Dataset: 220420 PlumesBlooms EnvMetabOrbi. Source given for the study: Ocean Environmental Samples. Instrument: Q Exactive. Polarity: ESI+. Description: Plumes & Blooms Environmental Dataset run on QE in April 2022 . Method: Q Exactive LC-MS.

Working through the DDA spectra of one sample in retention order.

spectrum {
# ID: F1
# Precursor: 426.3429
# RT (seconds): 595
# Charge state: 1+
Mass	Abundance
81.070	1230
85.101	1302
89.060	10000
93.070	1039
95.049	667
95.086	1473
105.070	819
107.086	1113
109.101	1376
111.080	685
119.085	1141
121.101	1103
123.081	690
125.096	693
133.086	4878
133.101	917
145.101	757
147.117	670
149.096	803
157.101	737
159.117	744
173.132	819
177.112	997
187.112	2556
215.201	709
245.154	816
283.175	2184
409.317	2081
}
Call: Likely formula C21H44O7 ([M+NH4]+, ion C21H48NO7+). Likely class: Organooxygen compounds.
Possible structures for C21H44O7 [M+NH4]+ (probability): CCCCCCCCCOCCOCCOCCOCCOCCOCCO, p=0.49 | something else, p=0.51
Assigned peaks: m/z 409.317 C21H45O7+ | m/z 283.175 C12H27O7+ | m/z 215.201 C13H27O2+ | m/z 187.112 C13H15O+ | m/z 177.112 C8H17O4+ | m/z 173.132 C13H17+ | m/z 159.117 C12H15+ | m/z 157.101 C12H13+ | m/z 149.096 C10H13O+ | m/z 147.117 C11H15+ | m/z 145.101 C11H13+ | m/z 133.101 C10H13+ | m/z 133.086 C6H13O3+ | m/z 125.096 C8H13O+ | m/z 123.081 C8H11O+ | m/z 121.101 C9H13+ | m/z 119.085 C9H11+ | m/z 111.080 C7H11O+ | m/z 109.101 C8H13+ | m/z 107.086 C8H11+ | m/z 105.070 C8H9+ | m/z 95.086 C7H11+ | m/z 95.049 C6H7O+ | m/z 93.070 C7H9+ | m/z 89.060 C4H9O2+ | m/z 85.101 C6H13+ | m/z 81.070 C6H9+

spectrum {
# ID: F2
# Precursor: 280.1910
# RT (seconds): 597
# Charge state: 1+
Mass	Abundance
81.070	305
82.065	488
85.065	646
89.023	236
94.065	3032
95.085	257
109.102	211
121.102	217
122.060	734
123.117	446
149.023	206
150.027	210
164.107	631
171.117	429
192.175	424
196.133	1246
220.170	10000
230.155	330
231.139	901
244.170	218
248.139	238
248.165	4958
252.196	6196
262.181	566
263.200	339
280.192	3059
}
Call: The ion is C16H26NO3+.
Assigned peaks: m/z 280.192 C16H26NO3+ (precursor) | m/z 262.181 C16H24NO2+ | m/z 252.196 C15H26NO2+ | m/z 248.165 C15H22NO2+ | m/z 231.139 C15H19O2+ | m/z 220.170 C14H22NO+ | m/z 196.133 C11H18NO2+ | m/z 192.175 C13H22N+ | m/z 171.117 C13H15+ | m/z 164.107 C10H14NO+ | m/z 123.117 C9H15+ | m/z 122.060 C7H8NO+ | m/z 94.065 C6H8N+ | m/z 85.065 C5H9O+ | m/z 82.065 C5H8N+

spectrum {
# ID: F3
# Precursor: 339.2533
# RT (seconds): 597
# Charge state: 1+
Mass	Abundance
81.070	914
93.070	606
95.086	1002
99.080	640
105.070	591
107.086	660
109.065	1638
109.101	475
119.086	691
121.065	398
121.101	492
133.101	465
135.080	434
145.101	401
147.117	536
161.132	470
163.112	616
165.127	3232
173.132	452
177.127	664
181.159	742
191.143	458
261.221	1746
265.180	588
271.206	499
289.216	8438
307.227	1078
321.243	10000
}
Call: Likely formula C20H34O4 ([M+H]+, ion C20H35O4+).
Assigned peaks: m/z 321.243 C20H33O3+ | m/z 307.227 C19H31O3+ | m/z 289.216 C19H29O2+ | m/z 271.206 C19H27O+ | m/z 265.180 C16H25O3+ | m/z 261.221 C18H29O+ | m/z 191.143 C13H19O+ | m/z 181.159 C12H21O+ | m/z 177.127 C12H17O+ | m/z 173.132 C13H17+ | m/z 165.127 C11H17O+ | m/z 163.112 C11H15O+ | m/z 161.132 C12H17+ | m/z 147.117 C11H15+ | m/z 145.101 C11H13+ | m/z 135.080 C9H11O+ | m/z 133.101 C10H13+ | m/z 121.101 C9H13+ | m/z 119.086 C9H11+ | m/z 109.101 C8H13+ | m/z 109.065 C7H9O+ | m/z 107.086 C8H11+ | m/z 105.070 C8H9+ | m/z 99.080 C6H11O+ | m/z 95.086 C7H11+ | m/z 93.070 C7H9+ | m/z 81.070 C6H9+

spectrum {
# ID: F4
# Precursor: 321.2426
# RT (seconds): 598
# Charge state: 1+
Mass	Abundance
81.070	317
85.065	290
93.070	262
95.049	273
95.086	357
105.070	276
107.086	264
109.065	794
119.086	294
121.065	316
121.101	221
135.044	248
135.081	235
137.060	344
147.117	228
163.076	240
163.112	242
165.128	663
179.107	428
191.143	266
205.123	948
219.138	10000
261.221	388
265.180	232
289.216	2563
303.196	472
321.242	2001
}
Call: The ion is C20H33O3+.
Assigned peaks: m/z 321.242 C20H33O3+ (precursor) | m/z 289.216 C19H29O2+ | m/z 219.138 C14H19O2+ | m/z 205.123 C13H17O2+ | m/z 179.107 C11H15O2+ | m/z 165.128 C11H17O+ | m/z 109.065 C7H9O+

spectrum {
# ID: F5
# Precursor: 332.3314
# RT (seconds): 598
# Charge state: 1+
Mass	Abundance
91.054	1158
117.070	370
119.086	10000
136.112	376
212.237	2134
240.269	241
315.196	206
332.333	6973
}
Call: The ion is C23H42N+. Likely class: Benzene and substituted derivatives.
Assigned peaks: m/z 332.333 C23H42N+ (precursor) | m/z 212.237 C14H30N+ | m/z 119.086 C9H11+ | m/z 91.054 C7H7+

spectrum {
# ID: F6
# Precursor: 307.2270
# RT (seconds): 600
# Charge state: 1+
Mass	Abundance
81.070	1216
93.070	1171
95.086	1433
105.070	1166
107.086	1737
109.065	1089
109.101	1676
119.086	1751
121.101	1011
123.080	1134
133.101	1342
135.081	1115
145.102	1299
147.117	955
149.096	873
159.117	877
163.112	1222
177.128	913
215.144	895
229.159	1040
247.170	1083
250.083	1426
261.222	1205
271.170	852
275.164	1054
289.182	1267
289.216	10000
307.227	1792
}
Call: The ion is C19H31O3+.
Assigned peaks: m/z 307.227 C19H31O3+ (precursor) | m/z 289.216 C19H29O2+ | m/z 261.222 C18H29O+ | m/z 247.170 C16H23O2+ | m/z 229.159 C16H21O+ | m/z 177.128 C12H17O+ | m/z 163.112 C11H15O+ | m/z 159.117 C12H15+ | m/z 149.096 C10H13O+ | m/z 147.117 C11H15+ | m/z 145.102 C11H13+ | m/z 135.081 C9H11O+ | m/z 133.101 C10H13+ | m/z 123.080 C8H11O+ | m/z 121.101 C9H13+ | m/z 119.086 C9H11+ | m/z 109.101 C8H13+ | m/z 109.065 C7H9O+ | m/z 107.086 C8H11+ | m/z 105.070 C8H9+ | m/z 95.086 C7H11+ | m/z 93.070 C7H9+ | m/z 81.070 C6H9+

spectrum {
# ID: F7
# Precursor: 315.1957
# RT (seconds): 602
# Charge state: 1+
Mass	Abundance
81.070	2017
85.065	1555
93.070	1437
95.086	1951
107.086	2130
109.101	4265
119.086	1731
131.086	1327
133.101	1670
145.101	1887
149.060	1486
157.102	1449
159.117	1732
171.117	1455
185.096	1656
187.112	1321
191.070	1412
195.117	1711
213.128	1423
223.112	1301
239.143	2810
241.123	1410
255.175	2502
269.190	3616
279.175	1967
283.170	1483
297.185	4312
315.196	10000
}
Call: The ion is C20H27O3+.
Assigned peaks: m/z 315.196 C20H27O3+ (precursor) | m/z 297.185 C20H25O2+ | m/z 283.170 C19H23O2+ | m/z 279.175 C20H23O+ | m/z 269.190 C19H25O+ | m/z 255.175 C18H23O+ | m/z 241.123 C16H17O2+ | m/z 239.143 C17H19O+ | m/z 213.128 C15H17O+ | m/z 195.117 C15H15+ | m/z 191.070 C11H11O3+ | m/z 187.112 C13H15O+ | m/z 185.096 C13H13O+ | m/z 171.117 C13H15+ | m/z 159.117 C12H15+ | m/z 157.102 C12H13+ | m/z 149.060 C9H9O2+ | m/z 145.101 C11H13+ | m/z 133.101 C10H13+ | m/z 131.086 C10H11+ | m/z 119.086 C9H11+ | m/z 109.101 C8H13+ | m/z 107.086 C8H11+ | m/z 95.086 C7H11+ | m/z 93.070 C7H9+ | m/z 85.065 C5H9O+ | m/z 81.070 C6H9+

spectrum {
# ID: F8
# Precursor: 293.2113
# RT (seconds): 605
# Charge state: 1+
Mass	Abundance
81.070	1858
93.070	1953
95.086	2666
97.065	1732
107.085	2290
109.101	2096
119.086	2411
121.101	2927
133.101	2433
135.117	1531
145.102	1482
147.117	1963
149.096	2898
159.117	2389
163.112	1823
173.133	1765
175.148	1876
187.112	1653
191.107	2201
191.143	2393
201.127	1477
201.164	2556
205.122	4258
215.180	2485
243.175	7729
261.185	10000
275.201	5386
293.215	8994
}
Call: No annotation.

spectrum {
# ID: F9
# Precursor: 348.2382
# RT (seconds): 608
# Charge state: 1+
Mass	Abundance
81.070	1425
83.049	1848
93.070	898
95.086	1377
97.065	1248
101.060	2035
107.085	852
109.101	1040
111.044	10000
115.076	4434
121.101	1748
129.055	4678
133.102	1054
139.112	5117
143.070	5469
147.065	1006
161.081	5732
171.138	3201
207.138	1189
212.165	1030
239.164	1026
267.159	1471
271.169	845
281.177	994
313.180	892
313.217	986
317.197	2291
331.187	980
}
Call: Likely formula C17H30O6 ([M+NH4]+, ion C17H34NO6+). Likely class: Fatty Acyls.
Assigned peaks: m/z 317.197 C16H29O6+ | m/z 267.159 C15H23O4+ | m/z 239.164 C14H23O3+ | m/z 212.165 C12H22NO2+ | m/z 171.138 C10H19O2+ | m/z 161.081 C7H13O4+ | m/z 147.065 C6H11O4+ | m/z 143.070 C7H11O3+ | m/z 139.112 C9H15O+ | m/z 133.102 C10H13+ | m/z 129.055 C6H9O3+ | m/z 121.101 C9H13+ | m/z 115.076 C6H11O2+ | m/z 111.044 C6H7O2+ | m/z 109.101 C8H13+ | m/z 107.085 C8H11+ | m/z 101.060 C5H9O2+ | m/z 97.065 C6H9O+ | m/z 95.086 C7H11+ | m/z 93.070 C7H9+ | m/z 83.049 C5H7O+ | m/z 81.070 C6H9+

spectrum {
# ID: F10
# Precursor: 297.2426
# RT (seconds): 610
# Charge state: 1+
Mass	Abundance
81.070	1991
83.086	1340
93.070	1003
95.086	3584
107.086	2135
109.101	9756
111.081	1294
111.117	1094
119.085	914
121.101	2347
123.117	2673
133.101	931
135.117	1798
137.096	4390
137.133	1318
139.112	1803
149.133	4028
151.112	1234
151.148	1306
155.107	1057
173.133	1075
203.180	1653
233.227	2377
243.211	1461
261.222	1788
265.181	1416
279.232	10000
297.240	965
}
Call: Likely formula C18H32O3 ([M+H]+, ion C18H33O3+).
Assigned peaks: m/z 297.240 C18H33O3+ (precursor) | m/z 279.232 C18H31O2+ | m/z 261.222 C18H29O+ | m/z 243.211 C18H27+ | m/z 233.227 C17H29+ | m/z 203.180 C15H23+ | m/z 155.107 C9H15O2+ | m/z 151.148 C11H19+ | m/z 151.112 C10H15O+ | m/z 149.133 C11H17+ | m/z 139.112 C9H15O+ | m/z 137.133 C10H17+ | m/z 137.096 C9H13O+ | m/z 135.117 C10H15+ | m/z 133.101 C10H13+ | m/z 123.117 C9H15+ | m/z 121.101 C9H13+ | m/z 119.085 C9H11+ | m/z 111.117 C8H15+ | m/z 111.081 C7H11O+ | m/z 109.101 C8H13+ | m/z 107.086 C8H11+ | m/z 95.086 C7H11+ | m/z 93.070 C7H9+ | m/z 83.086 C6H11+ | m/z 81.070 C6H9+

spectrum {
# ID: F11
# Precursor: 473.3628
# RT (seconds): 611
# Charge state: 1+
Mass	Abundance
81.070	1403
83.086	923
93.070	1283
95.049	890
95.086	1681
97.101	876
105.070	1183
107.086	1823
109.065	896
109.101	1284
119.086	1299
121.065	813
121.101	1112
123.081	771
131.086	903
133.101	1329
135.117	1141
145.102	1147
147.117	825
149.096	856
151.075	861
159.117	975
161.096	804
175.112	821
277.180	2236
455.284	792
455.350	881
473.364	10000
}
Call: The ion is C30H49O4+.
Assigned peaks: m/z 473.364 C30H49O4+ (precursor) | m/z 277.180 C17H25O3+ | m/z 175.112 C12H15O+ | m/z 161.096 C11H13O+ | m/z 159.117 C12H15+ | m/z 151.075 C9H11O2+ | m/z 149.096 C10H13O+ | m/z 147.117 C11H15+ | m/z 145.102 C11H13+ | m/z 135.117 C10H15+ | m/z 133.101 C10H13+ | m/z 131.086 C10H11+ | m/z 123.081 C8H11O+ | m/z 121.101 C9H13+ | m/z 121.065 C8H9O+ | m/z 119.086 C9H11+ | m/z 109.101 C8H13+ | m/z 109.065 C7H9O+ | m/z 107.086 C8H11+ | m/z 105.070 C8H9+ | m/z 97.101 C7H13+ | m/z 95.086 C7H11+ | m/z 95.049 C6H7O+ | m/z 93.070 C7H9+ | m/z 83.086 C6H11+ | m/z 81.070 C6H9+

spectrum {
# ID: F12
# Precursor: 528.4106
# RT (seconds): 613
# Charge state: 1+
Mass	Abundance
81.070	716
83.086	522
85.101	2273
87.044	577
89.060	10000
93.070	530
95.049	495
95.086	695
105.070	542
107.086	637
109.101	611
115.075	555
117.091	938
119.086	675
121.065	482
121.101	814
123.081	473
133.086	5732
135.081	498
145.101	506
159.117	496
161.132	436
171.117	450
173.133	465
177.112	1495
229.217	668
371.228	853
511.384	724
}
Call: Likely formula C26H54O9 ([M+NH4]+, ion C26H58NO9+).
Possible structures for C26H54O9 [M+NH4]+ (probability): CCCCCCCCCCOCCOCCOCCOCCOCCOCCOCCOCCO, p=0.46 | CC(C)CCCCCCCOCCOCCOCCOCCOCCOCCOCCOCCO, p=0.05 | something else, p=0.49
Assigned peaks: m/z 511.384 C26H55O9+ | m/z 371.228 C16H35O9+ | m/z 229.217 C14H29O2+ | m/z 177.112 C8H17O4+ | m/z 173.133 C13H17+ | m/z 171.117 C13H15+ | m/z 161.132 C12H17+ | m/z 159.117 C12H15+ | m/z 145.101 C11H13+ | m/z 135.081 C9H11O+ | m/z 133.086 C6H13O3+ | m/z 123.081 C8H11O+ | m/z 121.101 C9H13+ | m/z 121.065 C8H9O+ | m/z 119.086 C9H11+ | m/z 117.091 C6H13O2+ | m/z 115.075 C6H11O2+ | m/z 109.101 C8H13+ | m/z 107.086 C8H11+ | m/z 105.070 C8H9+ | m/z 95.086 C7H11+ | m/z 95.049 C6H7O+ | m/z 93.070 C7H9+ | m/z 89.060 C4H9O2+ | m/z 87.044 C4H7O2+ | m/z 85.101 C6H13+ | m/z 83.086 C6H11+ | m/z 81.070 C6H9+

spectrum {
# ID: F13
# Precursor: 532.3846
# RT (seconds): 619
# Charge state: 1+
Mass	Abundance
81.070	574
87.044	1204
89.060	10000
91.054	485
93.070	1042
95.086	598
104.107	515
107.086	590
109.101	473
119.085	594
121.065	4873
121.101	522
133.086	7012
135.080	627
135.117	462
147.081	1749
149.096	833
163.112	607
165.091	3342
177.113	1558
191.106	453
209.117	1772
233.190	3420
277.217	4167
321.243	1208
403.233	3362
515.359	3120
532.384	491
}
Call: The ion is C28H54NO8+. Likely class: Benzene and substituted derivatives.
Assigned peaks: m/z 532.384 C28H54NO8+ (precursor) | m/z 515.359 C28H51O8+ | m/z 403.233 C20H35O8+ | m/z 277.217 C18H29O2+ | m/z 233.190 C16H25O+ | m/z 209.117 C12H17O3+ | m/z 191.106 C12H15O2+ | m/z 165.091 C10H13O2+ | m/z 163.112 C11H15O+ | m/z 149.096 C10H13O+ | m/z 147.081 C10H11O+ | m/z 135.117 C10H15+ | m/z 135.080 C9H11O+ | m/z 121.101 C9H13+ | m/z 121.065 C8H9O+ | m/z 119.085 C9H11+ | m/z 109.101 C8H13+ | m/z 107.086 C8H11+ | m/z 95.086 C7H11+ | m/z 93.070 C7H9+ | m/z 91.054 C7H7+ | m/z 87.044 C4H7O2+ | m/z 81.070 C6H9+

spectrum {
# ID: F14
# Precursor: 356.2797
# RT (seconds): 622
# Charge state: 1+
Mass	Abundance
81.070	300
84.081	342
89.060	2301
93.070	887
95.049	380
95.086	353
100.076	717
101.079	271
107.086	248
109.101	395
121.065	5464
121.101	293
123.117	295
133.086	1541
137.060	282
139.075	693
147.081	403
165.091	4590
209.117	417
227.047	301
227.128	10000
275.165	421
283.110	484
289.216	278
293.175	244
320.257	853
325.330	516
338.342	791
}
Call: Likely formula C20H34O4 ([M+NH4]+, ion C20H38NO4+). Likely class: Benzene and substituted derivatives.
Possible structures for C20H34O4 [M+NH4]+ (probability): CC(C)(C)CC(C)(C)c1ccc(OCCOCCOCCO)cc1, p=0.49 | something else, p=0.51
Assigned peaks: m/z 227.128 C12H19O4+ | m/z 165.091 C10H13O2+ | m/z 147.081 C10H11O+ | m/z 139.075 C8H11O2+ | m/z 121.065 C8H9O+ | m/z 93.070 C7H9+

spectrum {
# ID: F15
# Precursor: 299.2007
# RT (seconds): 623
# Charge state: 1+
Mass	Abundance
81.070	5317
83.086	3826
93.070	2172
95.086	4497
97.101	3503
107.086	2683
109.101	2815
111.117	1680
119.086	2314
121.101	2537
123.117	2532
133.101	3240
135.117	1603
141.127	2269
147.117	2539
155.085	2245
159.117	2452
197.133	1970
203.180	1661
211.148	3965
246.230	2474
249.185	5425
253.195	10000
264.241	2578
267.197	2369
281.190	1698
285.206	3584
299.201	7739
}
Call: The ion is C20H27O2+.
Assigned peaks: m/z 299.201 C20H27O2+ (precursor) | m/z 281.190 C20H25O+ | m/z 253.195 C19H25+ | m/z 249.185 C16H25O2+ | m/z 211.148 C16H19+ | m/z 203.180 C15H23+ | m/z 197.133 C15H17+ | m/z 159.117 C12H15+ | m/z 155.085 C12H11+ | m/z 147.117 C11H15+ | m/z 141.127 C9H17O+ | m/z 135.117 C10H15+ | m/z 133.101 C10H13+ | m/z 123.117 C9H15+ | m/z 121.101 C9H13+ | m/z 119.086 C9H11+ | m/z 111.117 C8H15+ | m/z 109.101 C8H13+ | m/z 107.086 C8H11+ | m/z 97.101 C7H13+ | m/z 95.086 C7H11+ | m/z 93.070 C7H9+ | m/z 83.086 C6H11+ | m/z 81.070 C6H9+

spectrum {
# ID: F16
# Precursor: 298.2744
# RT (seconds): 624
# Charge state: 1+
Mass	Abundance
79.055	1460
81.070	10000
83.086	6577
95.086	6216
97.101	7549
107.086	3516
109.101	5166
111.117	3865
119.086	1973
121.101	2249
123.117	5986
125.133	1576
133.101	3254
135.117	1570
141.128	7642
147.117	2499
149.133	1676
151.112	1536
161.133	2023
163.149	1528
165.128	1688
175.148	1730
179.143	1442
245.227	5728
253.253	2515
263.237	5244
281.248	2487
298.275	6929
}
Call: The ion is C18H36NO2+. Likely class: Fatty Acyls.
Assigned peaks: m/z 298.275 C18H36NO2+ (precursor) | m/z 281.248 C18H33O2+ | m/z 263.237 C18H31O+ | m/z 253.253 C17H33O+ | m/z 245.227 C18H29+ | m/z 163.149 C12H19+ | m/z 161.133 C12H17+ | m/z 151.112 C10H15O+ | m/z 149.133 C11H17+ | m/z 147.117 C11H15+ | m/z 141.128 C9H17O+ | m/z 135.117 C10H15+ | m/z 133.101 C10H13+ | m/z 125.133 C9H17+ | m/z 123.117 C9H15+ | m/z 121.101 C9H13+ | m/z 119.086 C9H11+ | m/z 111.117 C8H15+ | m/z 109.101 C8H13+ | m/z 107.086 C8H11+ | m/z 97.101 C7H13+ | m/z 95.086 C7H11+ | m/z 83.086 C6H11+ | m/z 81.070 C6H9+ | m/z 79.055 C6H7+

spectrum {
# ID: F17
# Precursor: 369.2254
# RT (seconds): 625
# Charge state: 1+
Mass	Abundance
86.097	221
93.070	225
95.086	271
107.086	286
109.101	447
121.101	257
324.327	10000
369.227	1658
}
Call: No confident match or formula.

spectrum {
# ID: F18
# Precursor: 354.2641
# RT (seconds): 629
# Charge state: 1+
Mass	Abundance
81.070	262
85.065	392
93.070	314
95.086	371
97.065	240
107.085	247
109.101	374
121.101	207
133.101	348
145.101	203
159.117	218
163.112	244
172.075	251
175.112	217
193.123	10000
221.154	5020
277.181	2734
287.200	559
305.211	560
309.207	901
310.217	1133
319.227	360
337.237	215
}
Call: Likely formula C20H32O4 ([M+NH4]+, ion C20H36NO4+).
Assigned peaks: m/z 309.207 C18H29O4+ | m/z 305.211 C19H29O3+ | m/z 277.181 C17H25O3+ | m/z 221.154 C14H21O2+ | m/z 193.123 C12H17O2+

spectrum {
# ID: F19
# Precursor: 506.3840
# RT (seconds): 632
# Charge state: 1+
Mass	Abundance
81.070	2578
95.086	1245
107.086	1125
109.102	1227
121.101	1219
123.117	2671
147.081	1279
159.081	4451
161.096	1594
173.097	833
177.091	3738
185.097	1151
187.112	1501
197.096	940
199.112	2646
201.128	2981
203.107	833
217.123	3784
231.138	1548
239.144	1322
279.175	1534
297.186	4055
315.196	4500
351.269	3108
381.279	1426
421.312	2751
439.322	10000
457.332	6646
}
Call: Likely formula C30H48O5 ([M+NH4]+, ion C30H52NO5+).
Assigned peaks: m/z 457.332 C29H45O4+ | m/z 439.322 C29H43O3+ | m/z 239.144 C17H19O+ | m/z 231.138 C15H19O2+ | m/z 217.123 C14H17O2+ | m/z 203.107 C13H15O2+ | m/z 201.128 C14H17O+ | m/z 199.112 C14H15O+ | m/z 197.096 C14H13O+ | m/z 187.112 C13H15O+ | m/z 185.097 C13H13O+ | m/z 177.091 C11H13O2+ | m/z 173.097 C12H13O+ | m/z 161.096 C11H13O+ | m/z 159.081 C11H11O+ | m/z 147.081 C10H11O+ | m/z 123.117 C9H15+ | m/z 121.101 C9H13+ | m/z 109.102 C8H13+ | m/z 107.086 C8H11+ | m/z 95.086 C7H11+ | m/z 81.070 C6H9+

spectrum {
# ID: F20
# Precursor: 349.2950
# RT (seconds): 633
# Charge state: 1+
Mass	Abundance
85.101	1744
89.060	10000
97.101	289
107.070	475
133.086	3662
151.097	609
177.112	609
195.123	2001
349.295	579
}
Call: Likely formula C19H40O5 ([M+H]+, ion C19H41O5+). Likely class: Organooxygen compounds.
Possible structures for C19H40O5 [M+H]+ (probability): 2-[2-[2-(2-undecoxyethoxy)ethoxy]ethoxy]ethanol, CCCCCCCCCCCOCCOCCOCCOCCO, p=0.43 | 2-[2-[2-[2-(3-methyldecoxy)ethoxy]ethoxy]ethoxy]ethanol, CCCCCCCC(C)CCOCCOCCOCCOCCO, p=0.06 | 2-[2-[2-[2-(2-methyldecoxy)ethoxy]ethoxy]ethoxy]ethanol, CCCCCCCCC(C)COCCOCCOCCOCCO, p=0.05 | 2-[2-[2-[2-(9-methyldecoxy)ethoxy]ethoxy]ethoxy]ethanol, CC(C)CCCCCCCCOCCOCCOCCOCCO, p=0.04 | 2-[2-[2-[2-(4-methyldecoxy)ethoxy]ethoxy]ethoxy]ethanol, CCCCCCC(C)CCCOCCOCCOCCOCCO, p=0.03 | something else, p=0.39
Assigned peaks: m/z 349.295 C19H41O5+ (precursor) | m/z 195.123 C8H19O5+ | m/z 151.097 C6H15O4+ | m/z 107.070 C4H11O3+ | m/z 85.101 C6H13+

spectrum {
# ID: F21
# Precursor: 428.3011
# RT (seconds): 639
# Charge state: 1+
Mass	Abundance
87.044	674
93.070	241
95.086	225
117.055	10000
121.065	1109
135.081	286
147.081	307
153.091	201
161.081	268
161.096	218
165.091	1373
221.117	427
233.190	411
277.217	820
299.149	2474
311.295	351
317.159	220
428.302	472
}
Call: Likely formula C23H38O6 ([M+NH4]+, ion C23H42NO6+). Likely class: Benzene and substituted derivatives.
Possible structures for C23H38O6 [M+NH4]+ (probability): COC(=O)COCCOCCOCCOc1ccc(C(C)(C)CC(C)(C)C)cc1 (in silico), p=0.20 | CCCCCCCCc1ccc(OCCOCCOCCOCC(=O)OC)cc1, p=0.04 | something else, p=0.76
Assigned peaks: m/z 428.302 C23H42NO6+ (precursor) | m/z 299.149 C15H23O6+ | m/z 277.217 C18H29O2+ | m/z 233.190 C16H25O+ | m/z 221.117 C13H17O3+ | m/z 165.091 C10H13O2+ | m/z 121.065 C8H9O+ | m/z 117.055 C5H9O3+ | m/z 87.044 C4H7O2+

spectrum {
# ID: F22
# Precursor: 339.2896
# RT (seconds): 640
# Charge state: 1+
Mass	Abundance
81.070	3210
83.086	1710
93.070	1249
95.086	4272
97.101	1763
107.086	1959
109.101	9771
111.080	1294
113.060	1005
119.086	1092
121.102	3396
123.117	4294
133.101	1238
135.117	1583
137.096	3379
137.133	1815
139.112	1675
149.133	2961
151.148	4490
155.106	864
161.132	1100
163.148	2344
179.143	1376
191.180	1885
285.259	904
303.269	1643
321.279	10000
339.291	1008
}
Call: Level 3: related to FA 20:2, with +CH2O (+30.0106 Da). So [M+H]+ of C21H38O3. The link is tentative.
Assigned peaks: m/z 339.291 C21H39O3+ (precursor) | m/z 321.279 C21H37O2+ | m/z 303.269 C21H35O+ | m/z 191.180 C14H23+ | m/z 179.143 C12H19O+ | m/z 163.148 C12H19+ | m/z 161.132 C12H17+ | m/z 151.148 C11H19+ | m/z 149.133 C11H17+ | m/z 139.112 C9H15O+ | m/z 137.133 C10H17+ | m/z 137.096 C9H13O+ | m/z 135.117 C10H15+ | m/z 133.101 C10H13+ | m/z 123.117 C9H15+ | m/z 121.102 C9H13+ | m/z 119.086 C9H11+ | m/z 113.060 C6H9O2+ | m/z 111.080 C7H11O+ | m/z 109.101 C8H13+ | m/z 107.086 C8H11+ | m/z 97.101 C7H13+ | m/z 95.086 C7H11+ | m/z 93.070 C7H9+ | m/z 83.086 C6H11+ | m/z 81.070 C6H9+
